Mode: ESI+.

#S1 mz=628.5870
313.2739 13 C19H37O3+
327.2900 29 C20H39O3+
341.3053 29 C21H41O3+
355.3208 14 C22H43O3+
593.5502 100 C38H73O4+ (loss of H2O + NH3)
611.5605 5 C38H75O5+ (loss of NH3)
628.5915 32 C38H78NO5+ precursor
ID: Lipid: DG 35:0 (C38H74O5, [M+NH4]+). Only the total of carbons and double bonds is known. Retention time: 8.6 min.

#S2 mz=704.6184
184.0732 26
317.2849 5 C22H37O+
327.2892 24 C20H39O3+
339.2896 13 C21H39O3+
353.3038 27 C22H41O3+
367.3212 14 C23H43O3+
377.3061 10 C24H41O3+
391.3214 20 C25H43O3+
405.3314 11
417.3349 8 C27H45O3+
669.5818 100 C44H77O4+ (loss of H2O + NH3)
687.5910 72 C44H79O5+ (loss of NH3)
ID: diacylglycerol; DG 41:4; C44H78O5; [M+NH4]+. Only the total of carbons and double bonds is known. Retention time: 8.6 min.

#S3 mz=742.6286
299.2733 2 C22H35+
317.2846 3 C22H37O+
339.2874 7
365.3049 6 C23H41O3+
367.3204 5 C23H43O3+
391.3190 32 C25H43O3+
393.3363 4 C25H45O3+
417.3337 3
443.3521 6 C29H47O3+
601.5168 5 C39H69O4+
660.5573 4 C41H74NO5+ (loss of C6H10)
707.5979 27 C47H79O4+ (loss of H2O + NH3)
725.6071 57 C47H81O5+ (loss of NH3)
742.6337 100 C47H84NO5+ precursor
ID: Ion formula probably C47H84NO5+. Retention time: 8.6 min.

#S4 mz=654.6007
327.2902 10 C20H39O3+
339.2907 43 C21H39O3+
341.3052 4 C21H41O3+
355.3216 43 C22H43O3+
367.3213 8 C23H43O3+
619.5659 100 C40H75O4+ (loss of H2O + NH3)
637.5749 8 C40H77O5+ (loss of NH3)
654.6046 39 C40H80NO5+ precursor
ID: Head-group and chain ions give diacylglycerol: DG 18:1_19:0, C40H76O5, [M+NH4]+. Double-bond positions are not determined. Retention time: 8.7 min.

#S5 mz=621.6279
282.2759 1
309.3270 7 C20H41N2+
310.3105 20 C20H40NO+
327.3369 7 C20H43N2O+
337.3567 8 C22H45N2+
338.3417 21 C22H44NO+
355.3689 7 C22H47N2O+
366.3683 1
603.6182 2 C40H79N2O+ (loss of H2O)
619.6383 1
621.6277 100 C40H81N2O2+ precursor
ID: Ion C40H81N2O2+, likely [M+H]+ of C40H80N2O2; structure open. Retention time: 8.8 min.
Possible structures for C40H80N2O2 [M+H]+ (probability): 0.21 CCCCCCCCCCCCCCCCCCCC(=O)NCCNC(=O)CCCCCCCCCCCCCCCCC (in silico); 0.79 something else

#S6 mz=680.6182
309.3258 6
310.3081 13
325.2737 4 C20H37O3+
327.2900 5 C20H39O3+
327.3381 7
339.2887 24 C21H39O3+
353.3052 8 C22H41O3+
367.3182 8
381.3351 23 C24H45O3+
395.3534 6 C25H47O3+
593.5945 49
645.5803 100 C42H77O4+ (loss of H2O + NH3)
663.4529 12
663.5942 7 C42H79O5+ (loss of NH3)
ID: DG 18:1_21:1, C42H78O5, [M+NH4]+; diacylglycerol by its class-specific fragments. Double-bond positions are not determined. Retention time: 8.8 min.

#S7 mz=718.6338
313.2741 10 C19H37O3+
317.2837 4 C22H37O+
339.2885 35 C21H39O3+
345.3137 7 C24H41O+
367.3192 28 C23H43O3+
391.3197 19 C25H43O3+
419.3515 33 C27H47O3+
445.3658 8 C29H49O3+
577.5195 4 C37H69O4+
683.5947 100 C45H79O4+ (loss of H2O + NH3)
701.6054 76 C45H81O5+ (loss of NH3)
718.6318 98 C45H84NO5+ precursor
ID: diacylglycerol; DG 42:4; C45H80O5; [M+NH4]+. Sum composition; the individual chains are not resolved. Retention time: 8.8 min.

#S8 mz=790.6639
184.0727 100 C5H15NO4P+
185.0762 10
195.0356 8
605.5493 28
647.5486 4
649.5163 24 C36H74O7P+
649.6325 10
732.5270 4
732.5536 10
ID: [M+H]+ of PC O-37:0, C45H92NO7P (rule-based lipid annotation). Retention time: 8.8 min.

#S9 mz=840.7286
184.0726 5
292.2996 21 C20H38N+
642.6530 13 C44H84NO+
660.6622 49 C44H86NO2+
678.6728 6 C44H88NO3+
822.7165 100 C50H96NO7+ (loss of H2O)
ID: Ion C50H98NO8+, likely [M+H]+ of C50H97NO8; structure open. Retention time: 8.9 min.

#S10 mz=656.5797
309.0435 5
355.2843 13 C21H39O4+
369.2982 10 C22H41O4+
383.3150 72 C23H43O4+
385.3499 3
411.3485 10 C25H47O4+
439.3844 5
523.4710 5 C33H63O4+
551.4991 48
591.3849 4
621.5746 8
639.4293 5
656.5826 100 C39H78NO6+ precursor
ID: Lipid: TG 36:0 (C39H74O6, [M+NH4]+). Only the total of carbons and double bonds is known. Retention time: 8.9 min.

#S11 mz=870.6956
116.9673 1
184.0727 13 C5H15NO4P+
195.0353 16
658.6450 1
812.6266 1
870.6934 100 C50H97NO8P+ precursor
ID: Level 3: PC 42:2 | C50H96NO8P | [M+H]+. Only the total of carbons and double bonds is known. Retention time: 8.9 min.

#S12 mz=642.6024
313.2751 11 C19H37O3+
341.3058 27 C21H41O3+
369.3369 11 C23H45O3+
607.5657 100 C39H75O4+ (loss of H2O + NH3)
642.6038 14 C39H80NO5+ precursor
ID: DG 36:0, C39H76O5, [M+NH4]+; diacylglycerol by its class-specific fragments. Sum composition; the individual chains are not resolved. Retention time: 8.9 min.

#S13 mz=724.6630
100.1123 8
109.1014 5 C8H13+
135.1169 6 C10H15+
149.1316 11
161.1346 6
175.1463 6
177.1672 8
187.1486 6 C14H19+
215.1816 6
257.2280 9 C19H29+
325.2889 6 C24H37+
407.3658 100 C30H47+
425.3770 29 C30H49O+
689.6190 44
707.5057 6
707.6226 8
707.6469 6
724.6627 81 C48H86NO3+ precursor
ID: Ion C48H86NO3+, likely [M+NH4]+ of C48H82O3; structure open. Retention time: 8.9 min.

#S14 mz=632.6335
252.2679 6 C17H34N+
264.2680 60 C18H34N+
282.2786 11 C18H36NO+
368.3879 2 C24H50NO+
602.6206 4 C41H80NO+ (loss of CH2O)
614.6216 16 C42H80NO+ (loss of H2O)
632.6304 100 C42H82NO2+ precursor
ID: Composition C42H82NO2+; not identified further. Retention time: 9.0 min.

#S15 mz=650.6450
252.2687 14 C17H34N+
264.2685 64 C18H34N+
282.2796 23 C18H36NO+
292.3000 5 C20H38N+
368.3879 6 C24H50NO+
602.6225 10 C41H80NO+ (loss of CH4O2)
614.6226 36 C42H80NO+ (loss of 2 H2O)
632.6309 100
650.6423 25 C42H84NO3+ precursor
ID: ceramide; Cer 18:1;O2/24:0; C42H83NO3; [M+H]+. Double-bond positions are not determined. Retention time: 9.0 min.

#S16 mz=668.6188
313.2739 4 C19H37O3+
339.2894 43 C21H39O3+
341.3043 5 C21H41O3+
367.3204 5 C23H43O3+
369.3360 47 C23H45O3+
633.5795 100 C41H77O4+ (loss of H2O + NH3)
651.5913 7 C41H79O5+ (loss of NH3)
668.6172 22 C41H82NO5+ precursor
ID: Level 3: DG 18:1_20:0 | C41H78O5 | [M+NH4]+. Retention time: 9.0 min.

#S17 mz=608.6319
240.2710 3
268.3002 16 C18H38N+
285.2386 1
286.3104 3 C18H40NO+
310.3125 2 C20H40NO+
324.3277 1 C21H42NO+
325.3331 1
339.2903 4
340.3581 7 C22H46NO+
368.3843 2
509.4987 4
573.4794 2
590.6248 22 C40H80NO+ (loss of H2O)
591.5811 3
591.6083 1 C40H79O2+ (loss of NH3)
608.6315 100 C40H82NO2+ precursor
ID: Ion C40H82NO2+, likely [M+H]+ of C40H81NO2; structure open. Class: Fatty Acyls. Retention time: 9.0 min.
Possible structures for C40H81NO2 [M+H]+ (probability): 0.30 N-[(2S,3R)-3-hydroxyoctadecan-2-yl]docosanamide, CCCCCCCCCCCCCCCCCCCCCC(=O)NC(C)C(O)CCCCCCCCCCCCCCC; 0.05 CCCCCCCCCCCCCCCCCCCCCC(=O)NC(CO)CCCCCCCCCCCCCCCC (in silico); 0.65 something else

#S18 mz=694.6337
339.2904 39 C21H39O3+
395.3528 42 C25H47O3+
423.3829 6 C27H51O3+
579.5328 5 C37H71O4+
659.5961 100 C43H79O4+ (loss of H2O + NH3)
677.6073 9 C43H81O5+ (loss of NH3)
694.6332 30 C43H84NO5+ precursor
ID: diacylglycerol; DG 18:1_22:1; C43H80O5; [M+NH4]+. Retention time: 9.0 min.

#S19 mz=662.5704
271.2428 3 C20H31+
289.2517 4 C20H33O+
311.2611 2
339.2891 34 C21H39O3+
341.3006 3
363.2882 7 C23H39O3+
594.6005 4
627.5334 11 C41H71O4+ (loss of H2O + NH3)
627.6158 17
644.6368 6
644.6779 2
645.5431 10 C41H73O5+ (loss of NH3)
645.6232 2
662.5753 100 C41H76NO5+ precursor
ID: Level 3: DG 18:1_20:3 | C41H72O5 | [M+NH4]+. Retention time: 9.0 min.

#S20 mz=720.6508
339.2892 40 C21H39O3+
421.3675 42 C27H49O3+
447.3834 4 C29H51O3+
449.3987 5 C29H53O3+
621.6291 7
685.6120 100 C45H81O4+ (loss of H2O + NH3)
703.6227 17 C45H83O5+ (loss of NH3)
720.6489 61 C45H86NO5+ precursor
ID: Lipid: DG 18:1_24:2 (C45H82O5, [M+NH4]+). Chain lengths come from the fragments; sn-positions and double-bond positions are open. Retention time: 9.1 min.

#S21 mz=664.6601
264.2685 10 C18H34N+
278.2844 31 C19H36N+
292.3005 10 C20H38N+
296.2955 5 C19H38NO+
565.5670 20
628.6387 11 C43H82NO+ (loss of 2 H2O)
646.6507 100 C43H84NO2+ (loss of H2O)
664.6633 28 C43H86NO3+ precursor
ID: Ion C43H86NO3+, likely [M+H]+ of C43H85NO3; structure open. Retention time: 9.1 min.

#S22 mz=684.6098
161.0962 25 C11H13O+
203.1077 28 C13H15O2+
217.1577 6 C15H21O+
259.1664 4
276.1706 5
383.3152 9 C23H43O4+
411.3466 48 C25H47O4+
439.3766 26 C27H51O4+
467.4079 22 C29H55O4+
473.4003 46
495.4396 15 C31H59O4+
523.4742 13 C33H63O4+
529.4621 100
545.4604 20
546.4684 11
551.5027 22 C35H67O4+
649.6004 9
684.6133 76 C41H82NO6+ precursor
ID: triacylglycerol; TG 38:0; C41H78O6; [M+NH4]+. Sum composition; the individual chains are not resolved. Retention time: 9.2 min.

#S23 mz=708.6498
325.2721 10
339.2909 25 C21H39O3+
409.3669 28 C26H49O3+
423.3825 14 C27H51O3+
437.3954 5
577.5187 4 C37H69O4+
673.6130 100 C44H81O4+ (loss of H2O + NH3)
691.6316 7
708.6486 53 C44H86NO5+ precursor
ID: Lipid: DG 41:2 (C44H82O5, [M+NH4]+). Retention time: 9.2 min.

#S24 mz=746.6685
184.0735 33
313.2713 7
337.2733 4 C21H37O3+
339.2899 18 C21H39O3+
341.3089 6
391.3195 10 C25H43O3+
395.3507 15 C25H47O3+
399.3609 7 C28H47O+
419.3387 4
445.3708 6 C29H49O3+
447.3815 19 C29H51O3+
449.3977 6 C29H53O3+
473.4002 11 C31H53O3+
605.5494 32 C39H73O4+
711.6280 90 C47H83O4+ (loss of H2O + NH3)
728.6823 6
729.6396 56 C47H85O5+ (loss of NH3)
746.6593 100 C47H88NO5+ precursor
ID: DG 44:4, C47H84O5, [M+NH4]+; diacylglycerol by its class-specific fragments. Retention time: 9.2 min.

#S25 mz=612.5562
311.3127 9
313.2731 62 C19H37O3+
339.2899 52 C21H39O3+
341.3033 5
577.5164 100 C37H69O4+ (loss of H2O + NH3)
595.5345 10
595.6038 39
612.5566 40 C37H74NO5+ precursor
ID: [M+NH4]+ of DG 16:0_18:1, C37H70O5 (rule-based lipid annotation). Retention time: 9.2 min.

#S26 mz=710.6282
369.3508 2 C27H45+
387.3642 4 C27H47O+
409.3329 9 C25H45O4+
411.3469 17 C25H47O4+
437.3638 21 C27H49O4+
439.3775 9 C27H51O4+
465.3889 7
465.4091 1
467.4040 6
467.4253 3
493.4227 9
495.4402 7 C31H59O4+
521.4603 4 C33H61O4+
549.4974 4
577.5182 18 C37H69O4+
605.5488 10 C39H73O4+
692.7005 2
710.6237 100 C43H84NO6+ precursor
ID: Level 3: TG 40:1 | C43H80O6 | [M+NH4]+. Retention time: 9.3 min.

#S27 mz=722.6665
311.2576 6 C19H35O3+
339.2890 33 C21H39O3+
423.3825 38 C27H51O3+
451.4128 12 C29H55O3+
687.6272 100 C45H83O4+ (loss of H2O + NH3)
705.6369 8 C45H85O5+ (loss of NH3)
722.6636 45 C45H88NO5+ precursor
ID: Level 3: DG 18:1_24:1 | C45H84O5 | [M+NH4]+. Retention time: 9.4 min.

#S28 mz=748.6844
184.0735 10
337.2742 5 C21H37O3+
339.2904 40 C21H39O3+
365.3090 5
423.3812 7
449.3987 38 C29H53O3+
451.4189 4
713.6439 100 C47H85O4+ (loss of H2O + NH3)
731.6566 20 C47H87O5+ (loss of NH3)
748.6762 78 C47H90NO5+ precursor
ID: Fragments are those of a diacylglycerol. Mass fits DG 18:1_26:2, C47H86O5, as [M+NH4]+. Retention time: 9.4 min.

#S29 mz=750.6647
451.3767 21 C28H51O4+
465.3896 4
479.4078 27 C30H55O4+
493.4225 8
505.4235 4 C32H57O4+
507.4397 14 C32H59O4+
519.4374 7
521.4542 3 C33H61O4+
522.5225 3 C34H68NO2+
533.4564 9 C34H61O4+
535.4706 3 C34H63O4+
547.4722 7 C35H63O4+
561.4912 4 C36H65O4+
575.5027 7 C37H67O4+
603.5303 7
715.6472 8 C46H85NO4+•
732.7201 3
750.6603 100 C46H88NO6+ precursor
ID: Composition C46H88NO6+; not identified further. Retention time: 9.4 min.

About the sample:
Species: Homo sapiens
Method: positive mode QTOF
Strain: Huh-7
Material: cultured liver cells
Title: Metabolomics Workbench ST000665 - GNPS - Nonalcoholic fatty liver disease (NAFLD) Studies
